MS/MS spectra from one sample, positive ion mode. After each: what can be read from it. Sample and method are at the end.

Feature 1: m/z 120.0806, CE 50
120.081 (100.0)[C8H10N+ (precursor)] 103.054 (50.4)[C8H7+ loss of NH3] 56.049 (12.2)[C3H6N+ loss of C5H4] 74.060 (11.2) 93.070 (8.8)[C7H9+ loss of HCN] 91.054 (4.3)[C7H7+ loss of CH3N] 77.038 (3.5)[C6H5+ loss of C2H5N] 102.055 (2.3) 42.034 (2.1)[C2H4N+ loss of C6H6] 105.044 (1.8)
Result: The ion is C8H10N+. Possibly formed in the source. RT 896 s.

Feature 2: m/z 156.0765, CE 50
110.071 (100.0)[C5H8N3+ histidine immonium] 83.060 (15.3)[C4H7N2+ from *Cc1cnc[nH]1] 93.045 (8.8)[C5H5N2+ loss of CH5NO2] 95.060 (7.8)[C5H7N2+ loss of CH3NO2] 156.077 (7.0)[C6H10N3O2+ (precursor)] 82.052 (4.1)
Result: C6H9N3O2, seen as [M+H]+. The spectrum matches histidine, NC(Cc1cnc[nH]1)C(=O)O (MSI level 2). RT 896 s.

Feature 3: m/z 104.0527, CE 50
56.049 (100.0)[C3H6N+ loss of CH4S] 61.011 (55.2)[C2H5S+ loss of C2H5N] 58.065 (11.5)[C3H8N+ loss of CH2S] 57.033 (11.0) 87.100 (9.5) 87.044 (6.6) 74.060 (5.7) 50.059 (3.5) 50.957 (2.7) 49.983 (2.6)
Result: The ion is C4H10NS+. Possibly formed in the source. RT 896 s.

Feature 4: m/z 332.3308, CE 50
91.054 (100.0)[C7H7+] 332.331 (36.7)[C23H42N+ (precursor)] 58.065 (35.5)[C3H8N+] 240.268 (25.2)[C16H34N+ loss of C7H8] 84.081 (15.5)[C5H10N+] 129.102 (12.9) 130.050 (2.9) 70.065 (2.8) 61.974 (2.7) 64.918 (2.4)
Result: The ion is C23H42N+. Class: Benzene and substituted derivatives. RT 896 s.

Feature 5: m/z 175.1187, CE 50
70.065 (100.0)[C4H8N+] 60.055 (29.4) 116.071 (15.9)[C5H10NO2+ from *CCCC(N)C(=O)O] 84.081 (13.5) 175.119 (12.8)[C6H15N4O2+ (precursor)] 112.076 (11.0) 72.081 (10.9)[C4H10N+] 130.098 (8.7)[C5H12N3O+ loss of CH3NO] 154.102 (6.0) 109.857 (5.7)
Result: C6H14N4O2, seen as [M+H]+. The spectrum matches Arginine, N=C(N)NCCCC(N)C(=O)O (MSI level 2). Class: Organic acids and derivatives / Carboxylic acids and derivatives. RT 895 s.

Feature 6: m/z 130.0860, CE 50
84.081 (100.0)[C5H10N+ loss of CH2O2] 130.086 (21.1)[C6H12NO2+ (precursor)] 84.044 (15.8)[C4H6NO+ loss of C2H6O] 70.065 (4.7)[C4H8N+ loss of C2H4O2] 56.050 (4.0)
Result: The ion is C6H12NO2+. Class: Carboxylic acids and derivatives. Possibly formed in the source. RT 896 s.

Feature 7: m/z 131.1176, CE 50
86.096 (100.0)[C5H12N+ loss of CH3NO] 85.084 (66.8) 69.070 (65.3)[C5H9+ loss of CH6N2O] 114.091 (38.1)[C6H12NO+ loss of NH3] 103.054 (31.5) 46.029 (26.7)[CH4NO+ loss of C5H11N] 58.029 (26.6)[C2H4NO+ loss of C4H11N] 131.118 (19.9)[C6H15N2O+ (precursor)] 85.048 (16.0) 84.081 (11.8)[C5H10N+ loss of CH5NO]
Result: C6H15N2O+; most likely C6H14N2O as [M+H]+. No structure assigned. Class: Carboxylic acids and derivatives. RT 895 s.
Candidates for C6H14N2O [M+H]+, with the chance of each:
  0.45 N-(5-aminopentyl)formamide, NCCCCCNC=O
  0.55 none of these

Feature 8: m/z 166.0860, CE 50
120.081 (100.0)[C8H10N+ loss of CH2O2] 103.054 (13.6)[C8H7+ loss of CH5NO2] 93.070 (2.5)[C7H9+ loss of C2H3NO2] 79.054 (2.5)[C6H7+ loss of C3H5NO2] 107.049 (2.2)[C7H7O+ loss of C2H5NO]
Result: Level 2: Phenylalanine | C9H11NO2 | [M+H]+ | NC(Cc1ccccc1)C(=O)O. RT 895 s.

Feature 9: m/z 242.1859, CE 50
225.160 (100.0)[C12H21N2O2+ loss of NH3] 84.081 (82.9)[C5H10N+] 86.097 (66.0)[C5H12N+] 141.102 (41.2)[C7H13N2O+] 197.165 (36.5)[C11H21N2O+ loss of CH3NO] 129.102 (32.7)[C6H13N2O+] 85.040 (29.6)[C3H5N2O+] 112.076 (23.8)[C6H10NO+] 242.184 (19.9)[C12H24N3O2+ (precursor)] 69.070 (18.3)[C5H9+]
Result: C12H24N3O2+; most likely C12H23N3O2 as [M+H]+. No structure assigned. RT 896 s.
Candidates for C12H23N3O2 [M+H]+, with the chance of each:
  0.24 3-(4-aminobutyl)-6-(2-methylpropyl)piperazine-2,5-dione, CC(C)CC1NC(=O)C(CCCCN)NC1=O
  0.04 3-(4-aminobutyl)-6-[(2S)-butan-2-yl]piperazine-2,5-dione, CCC(C)C1NC(=O)C(CCCCN)NC1=O (in silico)
  0.72 none of these

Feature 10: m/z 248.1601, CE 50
84.081 (100.0)[C5H10N+] 74.060 (8.3)[C3H8NO+] 130.086 (5.5)[C6H12NO2+] 81.868 (5.2)
Result: C10H22N3O4+; most likely C10H21N3O4 as [M+H]+. No structure assigned. Class: Carboxylic acids and derivatives. RT 895 s.
Candidates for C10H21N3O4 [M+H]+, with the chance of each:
  0.15 Thr-Lys, CC(O)C(N)C(=O)NC(CCCCN)C(=O)O
  0.85 none of these

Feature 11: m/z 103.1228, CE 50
86.096 (100.0)[C5H12N+ loss of NH3] 69.070 (7.3) 77.039 (4.4)
Result: [M+H]+ of C5H14N2: Cadaverine, NCCCCCN. Class: Organonitrogen compounds. RT 895 s.
Candidates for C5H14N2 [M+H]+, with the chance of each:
  0.91 Cadaverine, NCCCCCN
  0.09 none of these

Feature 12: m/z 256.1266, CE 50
84.081 (100.0)[C5H10N+] 128.031 (72.5)[C3H7NNaO3+] 211.144 (59.4) 70.065 (56.9)[C4H8N+] 155.831 (50.4) 104.957 (45.5)
Result: C9H19N3NaO4+; most likely C9H19N3O4 as [M+Na]+. No structure assigned. Class: Carboxylic acids and derivatives. Another ion of the same compound would help confirm this. RT 896 s.

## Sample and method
Organism or sample type: Escherichia coli
MS platform: Thermo Orbitrap Exploris 240
Strain: clinical isolate
Material: culture supernatant
Time: 4 h
Treatment: untreated growth control
Dataset: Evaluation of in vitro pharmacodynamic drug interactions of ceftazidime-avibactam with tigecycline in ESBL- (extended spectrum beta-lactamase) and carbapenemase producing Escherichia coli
